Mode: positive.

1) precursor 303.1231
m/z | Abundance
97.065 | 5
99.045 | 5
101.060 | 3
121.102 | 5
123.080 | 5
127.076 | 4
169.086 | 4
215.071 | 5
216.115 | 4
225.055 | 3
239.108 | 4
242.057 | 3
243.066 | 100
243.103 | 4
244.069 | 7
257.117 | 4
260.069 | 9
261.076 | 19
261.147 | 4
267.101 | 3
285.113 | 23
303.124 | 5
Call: Composition C17H19O5+; not identified further. RT = 300 s.
Peaks: 97.065: C6H9O+ | 99.045: C5H7O2+ | 121.102: C9H13+ (loss of C8H6O5) | 169.086: C9H13O3+ (loss of C8H6O2) | 215.071: C13H11O3+ (loss of C4H8O2) | 239.108: C16H15O2+ (loss of CH2O2 + H2O) | 243.066: C14H11O4+ (loss of C3H8O) | 243.103: C15H15O3+ (loss of C2H4O2) | 257.117: C16H17O3+ (loss of CH2O2) | 261.076: C14H13O5+ (loss of C3H6) | 285.113: C17H17O4+ (loss of H2O) | 303.124: precursor

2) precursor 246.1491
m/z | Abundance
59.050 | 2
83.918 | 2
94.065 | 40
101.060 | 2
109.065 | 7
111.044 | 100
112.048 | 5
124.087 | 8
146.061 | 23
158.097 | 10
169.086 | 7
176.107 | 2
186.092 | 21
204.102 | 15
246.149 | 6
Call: C15H20NO2+; most likely C15H19NO2 as [M+H]+. No structure assigned. RT = 303 s.
Peaks: 94.065: C6H8N+ (loss of C9H12O2) | 109.065: C7H9O+ (loss of C8H11NO) | 111.044: C6H7O2+ (loss of C9H13N) | 146.061: C9H8NO+ (loss of C6H12O) | 158.097: C11H12N+ (loss of C4H8O2) | 186.092: C12H12NO+ (loss of C3H8O) | 204.102: C12H14NO2+ (loss of C3H6) | 246.149: precursor

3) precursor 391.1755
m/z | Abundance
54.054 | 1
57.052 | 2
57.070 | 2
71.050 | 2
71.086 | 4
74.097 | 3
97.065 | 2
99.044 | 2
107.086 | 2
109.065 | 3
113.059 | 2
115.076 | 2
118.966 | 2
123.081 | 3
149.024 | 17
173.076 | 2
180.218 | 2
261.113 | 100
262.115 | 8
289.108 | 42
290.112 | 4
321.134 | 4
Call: C21H27O7+; most likely C21H26O7 as [M+H]+. No structure assigned. RT = 307 s.
Peaks: 149.024: C8H5O3+ | 261.113: C15H17O4+ (loss of C6H10O3) | 289.108: C16H17O5+ (loss of C5H10O2)

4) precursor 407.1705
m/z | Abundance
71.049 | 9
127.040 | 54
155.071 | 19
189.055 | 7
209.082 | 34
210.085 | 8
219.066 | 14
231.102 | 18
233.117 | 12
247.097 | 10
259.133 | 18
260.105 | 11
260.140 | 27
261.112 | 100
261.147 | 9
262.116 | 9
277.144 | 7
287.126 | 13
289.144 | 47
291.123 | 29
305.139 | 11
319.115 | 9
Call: Composition C21H27O8+; not identified further. RT = 309 s.
Peaks: 71.049: C4H7O+ | 127.040: C6H7O3+ | 155.071: C8H11O3+ | 189.055: C11H9O3+ | 209.082: C11H13O4+ (loss of C10H14O4) | 219.066: C12H11O4+ (loss of C9H16O4) | 231.102: C14H15O3+ (loss of C7H12O5) | 233.117: C14H17O3+ (loss of C7H10O5) | 247.097: C14H15O4+ (loss of C7H12O4) | 259.133: C16H19O3+ (loss of C5H8O5) | 260.105: C15H16O4+• | 260.140: C16H20O3+• | 261.112: C15H17O4+ (loss of C6H10O4) | 277.144: C16H21O4+ (loss of C5H6O4) | 289.144: C17H21O4+ (loss of C4H6O4) | 291.123: C16H19O5+ (loss of C5H8O3) | 305.139: C17H21O5+ (loss of C4H6O3)

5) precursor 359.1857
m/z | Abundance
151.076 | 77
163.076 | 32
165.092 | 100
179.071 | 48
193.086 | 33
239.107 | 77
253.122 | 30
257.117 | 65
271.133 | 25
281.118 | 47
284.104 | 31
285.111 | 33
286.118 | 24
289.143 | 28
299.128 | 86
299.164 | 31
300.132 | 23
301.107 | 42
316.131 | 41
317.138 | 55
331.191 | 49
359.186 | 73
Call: Composition C21H27O5+; not identified further. RT = 310 s.
Peaks: 151.076: C9H11O2+ | 163.076: C10H11O2+ (loss of C11H16O3) | 165.092: C10H13O2+ (loss of C11H14O3) | 179.071: C10H11O3+ (loss of C11H16O2) | 193.086: C11H13O3+ (loss of C10H14O2) | 239.107: C16H15O2+ (loss of C5H12O3) | 253.122: C17H17O2+ (loss of C4H10O3) | 257.117: C16H17O3+ (loss of C5H10O2) | 271.133: C17H19O3+ (loss of C4H8O2) | 281.118: C18H17O3+ (loss of C3H10O2) | 289.143: C17H21O4+ (loss of C4H6O) | 299.128: C18H19O4+ (loss of C3H8O) | 299.164: C19H23O3+ (loss of C2H4O2) | 301.107: C17H17O5+ (loss of C4H10) | 316.131: C18H20O5+• | 317.138: C18H21O5+ (loss of C3H6) | 331.191: C20H27O4+ (loss of CO) | 359.186: precursor

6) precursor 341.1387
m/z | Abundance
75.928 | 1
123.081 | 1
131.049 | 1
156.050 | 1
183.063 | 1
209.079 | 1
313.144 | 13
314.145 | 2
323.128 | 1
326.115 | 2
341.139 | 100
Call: Composition C20H21O5+; not identified further. RT = 315 s.
Peaks: 131.049: C9H7O+ | 313.144: C19H21O4+ (loss of CO) | 323.128: C20H19O4+ (loss of H2O) | 326.115: C19H18O5+• | 341.139: precursor

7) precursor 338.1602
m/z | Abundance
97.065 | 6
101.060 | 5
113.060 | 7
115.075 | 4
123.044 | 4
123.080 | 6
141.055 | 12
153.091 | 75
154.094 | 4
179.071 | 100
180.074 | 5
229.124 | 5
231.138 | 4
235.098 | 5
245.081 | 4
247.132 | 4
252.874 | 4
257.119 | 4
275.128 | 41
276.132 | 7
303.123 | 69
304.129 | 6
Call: C17H24NO6+; most likely C17H20O6 as [M+NH4]+. No structure assigned. RT = 316 s.
Peaks: 97.065: C6H9O+ | 101.060: C5H9O2+ | 113.060: C6H9O2+ | 141.055: C7H9O3+ (loss of C10H15NO3) | 153.091: C9H13O2+ (loss of C8H11NO4) | 179.071: C10H11O3+ (loss of C7H13NO3) | 229.124: C15H17O2+ (loss of C2H7NO4) | 231.138: C15H19O2+ (loss of C2H5NO4) | 235.098: C13H15O4+ (loss of C4H9NO2) | 275.128: C16H19O4+ (loss of CH5NO2) | 303.123: C17H19O5+ (loss of H2O + NH3)

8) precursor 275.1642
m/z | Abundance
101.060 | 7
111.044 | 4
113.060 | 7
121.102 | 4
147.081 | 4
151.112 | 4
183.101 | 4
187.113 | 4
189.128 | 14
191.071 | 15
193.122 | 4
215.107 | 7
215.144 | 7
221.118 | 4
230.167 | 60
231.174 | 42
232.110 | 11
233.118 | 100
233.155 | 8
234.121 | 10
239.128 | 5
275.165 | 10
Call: Composition C17H23O3+; not identified further. RT = 316 s.
Peaks: 101.060: C5H9O2+ (loss of C12H14O) | 111.044: C6H7O2+ (loss of C11H16O) | 113.060: C6H9O2+ (loss of C11H14O) | 147.081: C10H11O+ (loss of C7H12O2) | 151.112: C10H15O+ (loss of C7H8O2) | 183.101: C10H15O3+ (loss of C7H8) | 189.128: C13H17O+ (loss of C4H6O2) | 191.071: C11H11O3+ (loss of C6H12) | 215.107: C14H15O2+ (loss of C3H8O) | 215.144: C15H19O+ (loss of C2H4O2) | 221.118: C13H17O3+ (loss of C4H6) | 230.167: C16H22O+• | 231.174: C16H23O+ (loss of CO2) | 232.110: C14H16O3+• | 233.118: C14H17O3+ (loss of C3H6) | 233.155: C15H21O2+ (loss of C2H2O) | 275.165: precursor

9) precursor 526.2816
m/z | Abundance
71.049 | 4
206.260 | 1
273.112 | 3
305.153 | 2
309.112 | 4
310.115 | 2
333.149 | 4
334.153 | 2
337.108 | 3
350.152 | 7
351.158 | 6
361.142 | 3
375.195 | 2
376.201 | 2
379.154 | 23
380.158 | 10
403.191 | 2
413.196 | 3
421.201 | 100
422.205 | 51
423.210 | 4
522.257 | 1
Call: Composition C30H40NO7+; not identified further. This ion alone may not settle the call. RT = 324 s.
Peaks: 333.149: C22H21O3+ (loss of C8H19NO4) | 379.154: C23H23O5+ (loss of C7H17NO2) | 421.201: C26H29O5+ (loss of C4H11NO2)

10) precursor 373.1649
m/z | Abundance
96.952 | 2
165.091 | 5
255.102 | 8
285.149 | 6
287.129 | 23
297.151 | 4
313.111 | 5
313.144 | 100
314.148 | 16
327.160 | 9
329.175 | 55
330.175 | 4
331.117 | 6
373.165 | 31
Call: Tentative composition C21H25O6+. RT = 336 s.
Peaks: 165.091: C10H13O2+ | 255.102: C16H15O3+ (loss of C5H10O3) | 285.149: C18H21O3+ (loss of C3H4O3) | 287.129: C17H19O4+ (loss of C4H6O2) | 313.144: C19H21O4+ (loss of C2H4O2) | 327.160: C20H23O4+ (loss of CH2O2) | 329.175: C20H25O4+ (loss of CO2) | 331.117: C18H19O6+ (loss of C3H6) | 373.165: precursor

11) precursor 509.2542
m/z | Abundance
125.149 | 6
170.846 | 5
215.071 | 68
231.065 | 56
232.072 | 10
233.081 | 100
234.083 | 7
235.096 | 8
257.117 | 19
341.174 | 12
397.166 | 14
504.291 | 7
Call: Formula only (level 4): ion C30H37O7+; adduct uncertain. RT = 337 s.
Peaks: 215.071: C13H11O3+ | 231.065: C13H11O4+ | 233.081: C13H13O4+ | 235.096: C13H15O4+ | 257.117: C16H17O3+ | 341.174: C21H25O4+ (loss of C9H12O3) | 397.166: C23H25O6+ (loss of C7H12O)

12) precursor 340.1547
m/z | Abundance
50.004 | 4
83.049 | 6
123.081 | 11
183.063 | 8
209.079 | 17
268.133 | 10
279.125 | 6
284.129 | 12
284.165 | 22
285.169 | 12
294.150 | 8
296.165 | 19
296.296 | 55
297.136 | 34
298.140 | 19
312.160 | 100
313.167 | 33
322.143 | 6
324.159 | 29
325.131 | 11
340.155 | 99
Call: Composition C20H22NO4+; not identified further. RT = 338 s.
Peaks: 83.049: C5H7O+ | 268.133: C17H18NO2+ (loss of C3H4O2) | 284.129: C17H18NO3+ (loss of C3H4O) | 284.165: C18H22NO2+ (loss of C2O2) | 294.150: C19H20NO2+ (loss of CH2O2) | 296.165: C19H22NO2+ (loss of CO2) | 297.136: C18H19NO3+• | 312.160: C19H22NO3+ (loss of CO) | 322.143: C20H20NO3+ (loss of H2O) | 325.131: C19H19NO4+• | 340.155: precursor

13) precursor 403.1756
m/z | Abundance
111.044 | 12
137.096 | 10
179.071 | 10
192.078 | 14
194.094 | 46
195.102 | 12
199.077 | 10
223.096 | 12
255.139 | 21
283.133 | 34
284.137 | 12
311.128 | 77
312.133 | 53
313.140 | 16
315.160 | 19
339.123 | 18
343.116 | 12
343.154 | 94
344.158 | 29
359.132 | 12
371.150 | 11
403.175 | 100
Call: C22H27O7+; most likely C22H26O7 as [M+H]+. No structure assigned. RT = 355 s.
Peaks: 111.044: C6H7O2+ | 137.096: C9H13O+ | 179.071: C10H11O3+ | 192.078: C11H12O3+• | 194.094: C11H14O3+• | 195.102: C11H15O3+ | 199.077: C13H11O2+ | 255.139: C17H19O2+ (loss of C5H8O5) | 283.133: C18H19O3+ (loss of C4H8O4) | 311.128: C19H19O4+ (loss of C3H8O3) | 315.160: C19H23O4+ (loss of C3H4O3) | 339.123: C20H19O5+ (loss of C2H8O2) | 343.154: C20H23O5+ (loss of C2H4O2) | 371.150: C21H23O6+ (loss of CH4O) | 403.175: precursor

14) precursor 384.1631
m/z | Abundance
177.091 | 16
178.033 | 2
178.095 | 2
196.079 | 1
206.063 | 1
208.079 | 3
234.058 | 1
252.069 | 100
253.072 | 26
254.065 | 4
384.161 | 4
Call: C22H26NO3S+; most likely C22H25NO3S as [M+H]+. No structure assigned. RT = 360 s.
Peaks: 177.091: C11H13O2+ | 252.069: C12H14NO3S+ (loss of C10H12) | 254.065: C15H12NOS+ (loss of C7H14O2) | 384.161: precursor

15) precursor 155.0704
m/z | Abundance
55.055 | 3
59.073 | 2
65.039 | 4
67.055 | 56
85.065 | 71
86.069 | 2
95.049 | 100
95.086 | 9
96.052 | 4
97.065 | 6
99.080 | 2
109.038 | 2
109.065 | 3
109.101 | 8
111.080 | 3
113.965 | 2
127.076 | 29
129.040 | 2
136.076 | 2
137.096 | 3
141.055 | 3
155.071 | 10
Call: Composition C8H11O3+; not identified further. RT = 363 s.
Peaks: 67.055: C5H7+ (loss of C3H4O3) | 85.065: C5H9O+ (loss of C3H2O2) | 95.049: C6H7O+ (loss of C2H4O2) | 97.065: C6H9O+ (loss of C2H2O2) | 127.076: C7H11O2+ (loss of CO) | 155.071: precursor

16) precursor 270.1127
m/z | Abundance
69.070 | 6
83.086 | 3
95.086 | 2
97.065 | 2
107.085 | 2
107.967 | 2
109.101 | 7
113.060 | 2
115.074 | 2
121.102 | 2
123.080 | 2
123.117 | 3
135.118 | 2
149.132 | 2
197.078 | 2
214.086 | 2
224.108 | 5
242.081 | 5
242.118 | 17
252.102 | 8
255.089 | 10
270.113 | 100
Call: C16H16NO3+; most likely C16H15NO3 as [M+H]+. No structure assigned. RT = 367 s.
Peaks: 69.070: C5H9+ | 83.086: C6H11+ (loss of C10H5NO3) | 95.086: C7H11+ (loss of C9H5NO3) | 97.065: C6H9O+ (loss of C10H7NO2) | 113.060: C6H9O2+ (loss of C10H7NO) | 214.086: C13H12NO2+ (loss of C3H4O) | 224.108: C15H14NO+ (loss of CH2O2) | 242.081: C14H12NO3+ (loss of C2H4) | 242.118: C15H16NO2+ (loss of CO) | 252.102: C16H14NO2+ (loss of H2O) | 255.089: C15H13NO3+• | 270.113: precursor

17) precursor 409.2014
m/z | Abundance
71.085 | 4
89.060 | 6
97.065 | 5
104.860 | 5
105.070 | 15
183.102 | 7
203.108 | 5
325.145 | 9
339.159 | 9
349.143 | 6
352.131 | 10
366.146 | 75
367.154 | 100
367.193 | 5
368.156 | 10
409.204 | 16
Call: Tentative composition C25H29O5+. RT = 368 s.
Peaks: 97.065: C6H9O+ | 105.070: C8H9+ | 183.102: C10H15O3+ | 203.108: C13H15O2+ | 325.145: C20H21O4+ (loss of C5H8O) | 339.159: C21H23O4+ (loss of C4H6O) | 349.143: C22H21O4+ (loss of C3H8O) | 366.146: C22H22O5+• | 367.154: C22H23O5+ (loss of C3H6) | 367.193: C23H27O4+ (loss of C2H2O) | 409.204: precursor

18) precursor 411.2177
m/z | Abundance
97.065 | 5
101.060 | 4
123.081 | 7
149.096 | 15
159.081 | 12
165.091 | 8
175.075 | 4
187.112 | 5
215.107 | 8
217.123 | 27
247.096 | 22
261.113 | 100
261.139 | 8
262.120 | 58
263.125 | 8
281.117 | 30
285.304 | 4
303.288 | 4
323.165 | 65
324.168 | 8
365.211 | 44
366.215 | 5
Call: Tentative composition C25H31O5+. RT = 394 s.
Peaks: 97.065: C6H9O+ | 101.060: C5H9O2+ | 149.096: C10H13O+ | 159.081: C11H11O+ | 165.091: C10H13O2+ | 175.075: C11H11O2+ | 187.112: C13H15O+ | 215.107: C14H15O2+ (loss of C11H16O3) | 217.123: C14H17O2+ (loss of C11H14O3) | 247.096: C14H15O4+ (loss of C11H16O) | 261.113: C15H17O4+ (loss of C10H14O) | 262.120: C15H18O4+• | 281.117: C18H17O3+ (loss of C7H14O2) | 323.165: C21H23O3+ (loss of C4H8O2) | 365.211: C24H29O3+ (loss of CH2O2)

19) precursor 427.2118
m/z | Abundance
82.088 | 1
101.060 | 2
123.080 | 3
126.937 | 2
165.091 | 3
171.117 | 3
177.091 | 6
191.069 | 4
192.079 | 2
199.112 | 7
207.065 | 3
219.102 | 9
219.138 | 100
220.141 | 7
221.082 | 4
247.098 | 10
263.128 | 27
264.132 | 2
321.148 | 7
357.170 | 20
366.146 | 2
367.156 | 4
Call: The ion is best explained as C25H31O6+. RT = 395 s.
Peaks: 177.091: C11H13O2+ | 199.112: C14H15O+ | 219.102: C13H15O3+ | 219.138: C14H19O2+ | 247.098: C14H15O4+ (loss of C11H16O2) | 263.128: C15H19O4+ (loss of C10H12O2) | 321.148: C21H21O3+ (loss of C4H10O3) | 357.170: C21H25O5+ (loss of C4H6O) | 367.156: C22H23O5+ (loss of C3H8O)

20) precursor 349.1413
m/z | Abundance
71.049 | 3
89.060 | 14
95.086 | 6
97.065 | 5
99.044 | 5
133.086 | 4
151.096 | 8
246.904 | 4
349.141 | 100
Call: Composition C20H22NaO4+; not identified further. This ion alone may not settle the call. RT = 403 s.
Peaks: 71.049: C4H7O+ | 95.086: C7H11+ | 97.065: C6H9O+ | 99.044: C5H7O2+ | 151.096: C6H15O4+ (loss of C14H7Na) | 349.141: precursor

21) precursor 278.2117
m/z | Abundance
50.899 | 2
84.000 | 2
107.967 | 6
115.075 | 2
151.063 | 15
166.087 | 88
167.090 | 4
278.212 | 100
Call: [M+H]+ of C17H27NO2: 2-Ethylhexyl 4-(dimethylamino)benzoate, CCCCC(CC)COC(=O)c1ccc(N(C)C)cc1. Likely class: Benzene and substituted derivatives. RT = 421 s.
Peaks: 151.063: C8H9NO2+• | 166.087: C9H12NO2+ (*OC(=O)c1ccc(N(C)C)cc1) | 278.212: precursor
Chance of each structure for C17H27NO2 [M+H]+: 2-Ethylhexyl 4-(dimethylamino)benzoate, CCCCC(CC)COC(=O)c1ccc(N(C)C)cc1 (0.95) | other (0.05)

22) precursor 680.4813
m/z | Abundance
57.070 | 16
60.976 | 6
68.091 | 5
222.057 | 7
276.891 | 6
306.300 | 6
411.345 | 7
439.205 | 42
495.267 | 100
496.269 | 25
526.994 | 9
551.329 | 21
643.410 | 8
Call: Composition C42H67NO4P+; not identified further. This ion alone may not settle the call. RT = 569 s.
Peaks: 57.070: C4H9+ | 439.205: C26H32O4P+ | 495.267: C30H40O4P+ (loss of C12H27N) | 551.329: C34H48O4P+ (loss of C8H19N)

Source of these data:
Organism: Homo sapiens
Instrument: Q Exactive
Treatment: peroxymonosulfate bleaching
Material: tooth crown (enamel and dentin)
Method: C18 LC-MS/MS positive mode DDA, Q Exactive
Data set: phase 3 300 human teeth samples
Repository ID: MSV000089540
